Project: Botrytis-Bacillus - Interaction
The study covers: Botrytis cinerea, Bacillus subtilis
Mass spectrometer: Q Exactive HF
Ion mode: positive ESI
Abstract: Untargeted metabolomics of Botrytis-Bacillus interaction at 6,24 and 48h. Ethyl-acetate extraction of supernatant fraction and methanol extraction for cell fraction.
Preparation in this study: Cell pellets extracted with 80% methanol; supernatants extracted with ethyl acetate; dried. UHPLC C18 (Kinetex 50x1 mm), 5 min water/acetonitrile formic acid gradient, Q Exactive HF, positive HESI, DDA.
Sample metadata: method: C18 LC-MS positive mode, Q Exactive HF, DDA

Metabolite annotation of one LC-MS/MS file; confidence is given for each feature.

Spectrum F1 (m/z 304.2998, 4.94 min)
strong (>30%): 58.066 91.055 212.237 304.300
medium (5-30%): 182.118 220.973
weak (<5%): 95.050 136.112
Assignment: [M]+ of C21H38N: Benzododecinium, CCCCCCCCCCCC[N+](C)(C)Cc1ccccc1, or an isomer much like it. Likely class: Benzene and substituted derivatives.
Chance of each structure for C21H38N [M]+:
Benzododecinium, CCCCCCCCCCCC[N+](C)(C)Cc1ccccc1, p=0.96
not listed, p=0.04
Peak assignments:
304.300 C21H38N+ (precursor)
212.237 C14H30N+ loss of C7H8
91.055 C7H7+
58.066 C3H8N+

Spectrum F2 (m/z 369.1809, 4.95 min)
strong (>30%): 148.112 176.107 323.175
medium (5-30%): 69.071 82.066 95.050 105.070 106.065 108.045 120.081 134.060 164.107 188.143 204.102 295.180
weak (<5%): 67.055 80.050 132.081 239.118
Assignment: Likely formula C21H24N2O4 ([M+H]+, ion C21H25N2O4+). Likely class: Carboxylic acids and derivatives.
Peak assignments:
323.175 C20H23N2O2+ loss of CH2O2
295.180 C19H23N2O+ loss of C2H2O3
239.118 C15H15N2O+
204.102 C12H14NO2+
188.143 C13H18N+
176.107 C11H14NO+
164.107 C10H14NO+
148.112 C10H14N+
134.060 C8H8NO+
132.081 C9H10N+
120.081 C8H10N+
108.045 C6H6NO+
106.065 C7H8N+
105.070 C8H9+
95.050 C6H7O+
82.066 C5H8N+
80.050 C5H6N+
69.071 C5H9+
67.055 C5H7+

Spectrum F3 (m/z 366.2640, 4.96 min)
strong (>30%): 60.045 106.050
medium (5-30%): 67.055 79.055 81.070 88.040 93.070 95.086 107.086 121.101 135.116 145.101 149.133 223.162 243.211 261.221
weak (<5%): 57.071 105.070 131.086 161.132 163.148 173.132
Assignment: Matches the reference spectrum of FA 18:3 amide of serine: C21H35NO4, ion [M+H]+. Belongs to N-acyl amide.
Peak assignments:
243.211 C18H27+
173.132 C13H17+
163.148 C12H19+
161.132 C12H17+
149.133 C11H17+
145.101 C11H13+
135.116 C10H15+
131.086 C10H11+
121.101 C9H13+
107.086 C8H11+
106.050 C3H8NO3+
105.070 C8H9+
95.086 C7H11+
93.070 C7H9+
88.040 C3H6NO2+
81.070 C6H9+
79.055 C6H7+
67.055 C5H7+
60.045 C2H6NO+
57.071 C4H9+

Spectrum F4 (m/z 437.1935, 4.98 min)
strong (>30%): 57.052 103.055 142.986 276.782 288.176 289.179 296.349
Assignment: No annotation.

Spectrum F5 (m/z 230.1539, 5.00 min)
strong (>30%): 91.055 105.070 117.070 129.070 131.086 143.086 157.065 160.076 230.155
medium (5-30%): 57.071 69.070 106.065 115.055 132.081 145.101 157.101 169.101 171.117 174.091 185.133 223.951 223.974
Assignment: The ion is C15H20NO+.
Peak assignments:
230.155 C15H20NO+ (precursor)
185.133 C14H17+ loss of CH3NO
174.091 C11H12NO+ loss of C4H8
171.117 C13H15+ loss of C2H5NO
169.101 C13H13+ loss of C2H7NO
160.076 C10H10NO+ loss of C5H10
157.101 C12H13+ loss of C3H7NO
157.065 C11H9O+ loss of C4H11N
145.101 C11H13+ loss of C4H7NO
143.086 C11H11+ loss of C4H9NO
132.081 C9H10N+ loss of C6H10O
131.086 C10H11+ loss of C5H9NO
129.070 C10H9+
117.070 C9H9+
115.055 C9H7+
106.065 C7H8N+
105.070 C8H9+
91.055 C7H7+
69.070 C5H9+
57.071 C4H9+

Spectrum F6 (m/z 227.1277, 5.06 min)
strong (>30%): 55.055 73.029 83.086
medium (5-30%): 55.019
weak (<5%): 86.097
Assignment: Likely formula C12H18O4 ([M+H]+, ion C12H19O4+).
Chance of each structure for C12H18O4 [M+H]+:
1,6-Bis(acryloyloxy)hexane, C=CC(=O)OCCCCCCOC(=O)C=C, p=0.49
(3-methyl-5-prop-2-enoyloxypentyl) prop-2-enoate, C=CC(=O)OCCC(C)CCOC(=O)C=C, p=0.07
2-prop-2-enoyloxyhexyl prop-2-enoate, C=CC(=O)OCC(CCCC)OC(=O)C=C, p=0.04
5-prop-2-enoyloxyhexyl prop-2-enoate, C=CC(=O)OCCCCC(C)OC(=O)C=C, p=0.04
not listed, p=0.36
Peak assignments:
83.086 C6H11+
73.029 C3H5O2+
55.055 C4H7+
55.019 C3H3O+

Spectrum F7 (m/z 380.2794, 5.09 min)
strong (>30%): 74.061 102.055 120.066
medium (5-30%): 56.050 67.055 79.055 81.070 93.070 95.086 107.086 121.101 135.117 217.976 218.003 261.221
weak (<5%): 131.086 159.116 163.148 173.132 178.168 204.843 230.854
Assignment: Likely formula C22H37NO4 ([M+H]+, ion C22H38NO4+). Likely class: Carboxylic acids and derivatives.
Peak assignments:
173.132 C13H17+
135.117 C10H15+
131.086 C10H11+
121.101 C9H13+
120.066 C4H10NO3+
107.086 C8H11+
102.055 C4H8NO2+
95.086 C7H11+
93.070 C7H9+
81.070 C6H9+
79.055 C6H7+
74.061 C3H8NO+
67.055 C5H7+
56.050 C3H6N+

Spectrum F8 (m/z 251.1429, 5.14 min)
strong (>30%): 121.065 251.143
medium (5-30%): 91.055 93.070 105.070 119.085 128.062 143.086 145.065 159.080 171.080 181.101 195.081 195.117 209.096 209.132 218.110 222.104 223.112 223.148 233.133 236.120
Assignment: The ion is C18H19O+.
Peak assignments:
251.143 C18H19O+ (precursor)
236.120 C17H16O+•
233.133 C18H17+ loss of H2O
223.148 C17H19+ loss of CO
223.112 C16H15O+ loss of C2H4
222.104 C16H14O+•
218.110 C17H14+•
209.096 C15H13O+ loss of C3H6
195.117 C15H15+ loss of C3H4O
195.081 C14H11O+ loss of C4H8
181.101 C14H13+ loss of C4H6O
171.080 C12H11O+ loss of C6H8
159.080 C11H11O+ loss of C7H8
145.065 C10H9O+
143.086 C11H11+
128.062 C10H8+•
121.065 C8H9O+
119.085 C9H11+
105.070 C8H9+
93.070 C7H9+
91.055 C7H7+

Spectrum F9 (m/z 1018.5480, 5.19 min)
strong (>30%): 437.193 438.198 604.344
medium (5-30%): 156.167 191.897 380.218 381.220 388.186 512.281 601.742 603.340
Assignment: Unknown.

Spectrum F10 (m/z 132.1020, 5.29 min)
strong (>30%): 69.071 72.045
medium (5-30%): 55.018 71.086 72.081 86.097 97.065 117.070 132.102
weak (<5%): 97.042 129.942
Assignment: Likely formula C6H13NO2 ([M+H]+, ion C6H14NO2+).
Chance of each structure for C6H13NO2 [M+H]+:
2-hydroxy-4-methylpentanamide, CC(C)CC(O)C(N)=O, p=0.07
2-hydroxy-3-methylpentanamide, CCC(C)C(O)C(N)=O, p=0.05
2-hydroxyhexanamide, CCCCC(O)C(N)=O, p=0.04
not listed, p=0.84
Peak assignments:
132.102 C6H14NO2+ (precursor)
97.065 C6H9O+ loss of H2O + NH3
86.097 C5H12N+ loss of CH2O2
72.081 C4H10N+ loss of C2H4O2
72.045 C3H6NO+ loss of C3H8O
71.086 C5H11+ loss of CH3NO2
69.071 C5H9+ loss of CH5NO2
55.018 C3H3O+ loss of C3H11NO

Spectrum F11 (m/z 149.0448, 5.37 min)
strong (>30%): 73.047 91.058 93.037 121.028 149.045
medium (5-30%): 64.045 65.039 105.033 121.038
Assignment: Unassigned.

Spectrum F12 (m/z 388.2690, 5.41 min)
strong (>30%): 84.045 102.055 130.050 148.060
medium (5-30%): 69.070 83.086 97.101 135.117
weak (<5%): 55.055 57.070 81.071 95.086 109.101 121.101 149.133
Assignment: Likely formula C20H37NO6 ([M+H]+, ion C20H38NO6+). Likely class: Carboxylic acids and derivatives.
Peak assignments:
149.133 C11H17+
148.060 C5H10NO4+
135.117 C10H15+
130.050 C5H8NO3+
121.101 C9H13+
102.055 C4H8NO2+
97.101 C7H13+
95.086 C7H11+
84.045 C4H6NO+
83.086 C6H11+
69.070 C5H9+
57.070 C4H9+

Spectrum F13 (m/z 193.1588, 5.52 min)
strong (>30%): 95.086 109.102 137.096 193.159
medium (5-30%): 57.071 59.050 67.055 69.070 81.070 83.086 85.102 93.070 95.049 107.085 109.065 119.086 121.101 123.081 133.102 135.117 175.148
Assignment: Likely formula C13H20O ([M+H]+, ion C13H21O+).
Chance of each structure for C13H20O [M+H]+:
beta-ionone, CC(=O)C=CC1=C(C)CCCC1(C)C, p=0.29
2-methyl-3-(2,6,6-trimethylcyclohex-2-en-1-yl)prop-2-enal, CC(C=O)=CC1C(C)=CCCC1(C)C, p=0.04
3a,6-dimethyl-6a-propan-2-yl-3,4-dihydro-1H-pentalen-2-one, CC1=CCC2(C)CC(=O)CC12C(C)C, p=0.04
CC(C)=C1CCC2(C)CC(=O)CC12C, p=0.03
not listed, p=0.60
Peak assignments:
193.159 C13H21O+ (precursor)
175.148 C13H19+ loss of H2O
137.096 C9H13O+ loss of C4H8
135.117 C10H15+ loss of C3H6O
133.102 C10H13+ loss of C3H8O
123.081 C8H11O+ loss of C5H10
121.101 C9H13+ loss of C4H8O
119.086 C9H11+ loss of C4H10O
109.102 C8H13+ loss of C5H8O
109.065 C7H9O+ loss of C6H12
107.085 C8H11+ loss of C5H10O
95.086 C7H11+ loss of C6H10O
95.049 C6H7O+ loss of C7H14
93.070 C7H9+
85.102 C6H13+
83.086 C6H11+
81.070 C6H9+
69.070 C5H9+
67.055 C5H7+
59.050 C3H7O+
57.071 C4H9+

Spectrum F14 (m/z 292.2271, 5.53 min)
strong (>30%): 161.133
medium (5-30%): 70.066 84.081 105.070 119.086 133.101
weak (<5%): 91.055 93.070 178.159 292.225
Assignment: The ion is C18H30NO2+.
Peak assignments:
292.225 C18H30NO2+ (precursor)
161.133 C12H17+
133.101 C10H13+
119.086 C9H11+
105.070 C8H9+
93.070 C7H9+
84.081 C5H10N+
70.066 C4H8N+

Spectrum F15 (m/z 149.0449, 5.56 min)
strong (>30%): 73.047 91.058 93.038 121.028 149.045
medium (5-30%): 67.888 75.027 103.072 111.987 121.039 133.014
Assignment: Unassigned.

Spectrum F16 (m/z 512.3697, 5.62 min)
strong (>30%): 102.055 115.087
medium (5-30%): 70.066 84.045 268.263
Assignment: The ion is C27H50N3O6+. Likely class: Carboxylic acids and derivatives.
Peak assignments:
268.263 C17H34NO+
115.087 C5H11N2O+
102.055 C4H8NO2+
84.045 C4H6NO+
70.066 C4H8N+

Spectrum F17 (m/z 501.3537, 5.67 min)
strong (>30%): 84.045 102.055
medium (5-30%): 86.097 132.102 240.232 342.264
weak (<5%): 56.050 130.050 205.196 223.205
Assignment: Likely formula C26H48N2O7 ([M+H]+, ion C26H49N2O7+). Likely class: Carboxylic acids and derivatives.
Peak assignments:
342.264 C19H36NO4+
240.232 C15H30NO+
132.102 C6H14NO2+
102.055 C4H8NO2+
86.097 C5H12N+
84.045 C4H6NO+

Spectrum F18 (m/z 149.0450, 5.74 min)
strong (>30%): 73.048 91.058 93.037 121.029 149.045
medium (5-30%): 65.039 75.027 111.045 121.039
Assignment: Not annotated.

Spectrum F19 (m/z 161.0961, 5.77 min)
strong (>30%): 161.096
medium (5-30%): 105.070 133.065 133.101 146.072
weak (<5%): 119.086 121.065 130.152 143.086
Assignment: The ion is C11H13O+.
Peak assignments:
161.096 C11H13O+ (precursor)
146.072 C10H10O+•
143.086 C11H11+ loss of H2O
133.101 C10H13+ loss of CO
133.065 C9H9O+ loss of C2H4
121.065 C8H9O+ loss of C3H4
119.086 C9H11+ loss of C2H2O
105.070 C8H9+ loss of C3H4O

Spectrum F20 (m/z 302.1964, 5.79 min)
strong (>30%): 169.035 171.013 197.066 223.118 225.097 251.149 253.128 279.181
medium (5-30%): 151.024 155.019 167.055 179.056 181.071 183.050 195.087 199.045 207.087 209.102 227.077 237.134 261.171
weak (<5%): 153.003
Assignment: No annotation.

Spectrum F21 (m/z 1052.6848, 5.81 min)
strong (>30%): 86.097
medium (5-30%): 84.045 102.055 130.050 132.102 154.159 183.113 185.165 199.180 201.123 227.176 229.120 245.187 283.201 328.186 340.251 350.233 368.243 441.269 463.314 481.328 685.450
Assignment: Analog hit: Surfactin B | CC(C)CCCCCCCCC1CC(=O)NC(CCC(=O)O)C(=O)NC(CC(C)C)C(=O)NC(CC(C)C)C(=O)NC(C(C)C)C(=O)NC(CC(=O)O)C(=O)NC(CC(C)C)C(=O)NC(CC(C)C)C(=O)O1 | [M+H]+ | delta +30.0106 | +CH2O. So [M+H]+ of C53H93N7O14. Treat the relationship as a lead only.
Peak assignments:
481.328 C26H45N2O6+
368.243 C20H34NO5+
340.251 C20H30N5+
245.187 C12H25N2O3+
227.176 C12H23N2O2+
201.123 C9H17N2O3+
199.180 C11H23N2O+
185.165 C10H21N2O+
183.113 C9H15N2O2+
154.159 C10H20N+
132.102 C6H14NO2+
130.050 C5H8NO3+
102.055 C4H8NO2+
86.097 C5H12N+
84.045 C4H6NO+

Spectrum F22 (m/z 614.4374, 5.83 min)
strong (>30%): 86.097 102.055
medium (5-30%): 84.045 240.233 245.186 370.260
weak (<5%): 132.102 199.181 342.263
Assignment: Likely formula C32H59N3O8 ([M+H]+, ion C32H60N3O8+).
Peak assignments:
370.260 C20H36NO5+
245.186 C12H25N2O3+
240.233 C15H30NO+
132.102 C6H14NO2+
102.055 C4H8NO2+
86.097 C5H12N+
84.045 C4H6NO+

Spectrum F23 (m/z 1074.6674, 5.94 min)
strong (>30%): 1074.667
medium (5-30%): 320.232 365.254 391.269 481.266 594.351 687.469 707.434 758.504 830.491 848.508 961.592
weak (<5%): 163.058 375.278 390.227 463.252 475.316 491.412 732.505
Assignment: Level 3: related to the [M+Na]+ ion of Surfactin B, CC(C)CCCCCCCCC1CC(=O)NC(CCC(=O)O)C(=O)NC(CC(C)C)C(=O)NC(CC(C)C)C(=O)NC(C(C)C)C(=O)NC(CC(=O)O)C(=O)NC(CC(C)C)C(=O)NC(CC(C)C)C(=O)O1, with +CH2O (+30.0106 Da). That gives C53H93N7O14 ([M+Na]+). Treat the relationship as a lead only.
Peak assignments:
1074.667 C53H93N7NaO14+ (precursor)
375.278 C24H36N2Na+
320.232 C16H31N3NaO2+

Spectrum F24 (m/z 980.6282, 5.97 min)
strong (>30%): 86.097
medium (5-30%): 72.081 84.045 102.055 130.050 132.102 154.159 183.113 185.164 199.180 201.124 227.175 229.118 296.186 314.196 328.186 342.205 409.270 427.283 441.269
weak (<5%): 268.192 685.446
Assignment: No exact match. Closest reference: Surfactin B, CC(C)CCCCCCCCC1CC(=O)NC(CCC(=O)O)C(=O)NC(CC(C)C)C(=O)NC(CC(C)C)C(=O)NC(C(C)C)C(=O)NC(CC(=O)O)C(=O)NC(CC(C)C)C(=O)NC(CC(C)C)C(=O)O1 ([M+H]+ 1022.6748), shifted by -42.0470 (-C3H6). Ion C49H86N7O13+, neutral C49H85N7O13. Likely change: C3H6 fewer (shorter chain).
Peak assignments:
685.446 C39H61N2O8+
441.269 C20H41O10+
427.283 C23H35N6O2+
409.270 C22H37N2O5+
342.205 C17H24N7O+
328.186 C13H24N6O4+•
314.196 C16H28NO5+
296.186 C16H26NO4+
268.192 C15H26NO3+
229.118 C10H17N2O4+
227.175 C12H23N2O2+
201.124 C9H17N2O3+
199.180 C11H23N2O+
183.113 C9H15N2O2+
154.159 C10H20N+
132.102 C6H14NO2+
130.050 C5H8NO3+
102.055 C4H8NO2+
86.097 C5H12N+
84.045 C4H6NO+

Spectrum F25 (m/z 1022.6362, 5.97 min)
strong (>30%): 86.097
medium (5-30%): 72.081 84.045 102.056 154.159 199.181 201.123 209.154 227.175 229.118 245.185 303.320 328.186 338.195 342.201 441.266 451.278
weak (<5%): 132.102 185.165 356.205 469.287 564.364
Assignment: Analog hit: Surfactin A | CC(C)CCCCCCCC1CC(=O)NC(CCC(=O)O)C(=O)NC(CC(C)C)C(=O)NC(CC(C)C)C(=O)NC(C(C)C)C(=O)NC(CC(=O)O)C(=O)NC(CC(C)C)C(=O)NC(CC(C)C)C(=O)O1 | [M+H]+ | delta +13.9793 | +O -H2. Ion C51H88N7O14+, neutral C51H87N7O14. Likely change: CH2 oxidized to a carbonyl. The formula is firmer than the structure.
Peak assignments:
451.278 C19H39N4O8+
441.266 C28H33N4O+
356.205 C14H26N7O4+
338.195 C14H24N7O3+
227.175 C12H23N2O2+
209.154 C13H21O2+
201.123 C9H17N2O3+
199.181 C11H23N2O+
185.165 C10H21N2O+
154.159 C10H20N+
132.102 C6H14NO2+
102.056 C4H8NO2+
86.097 C5H12N+
84.045 C4H6NO+
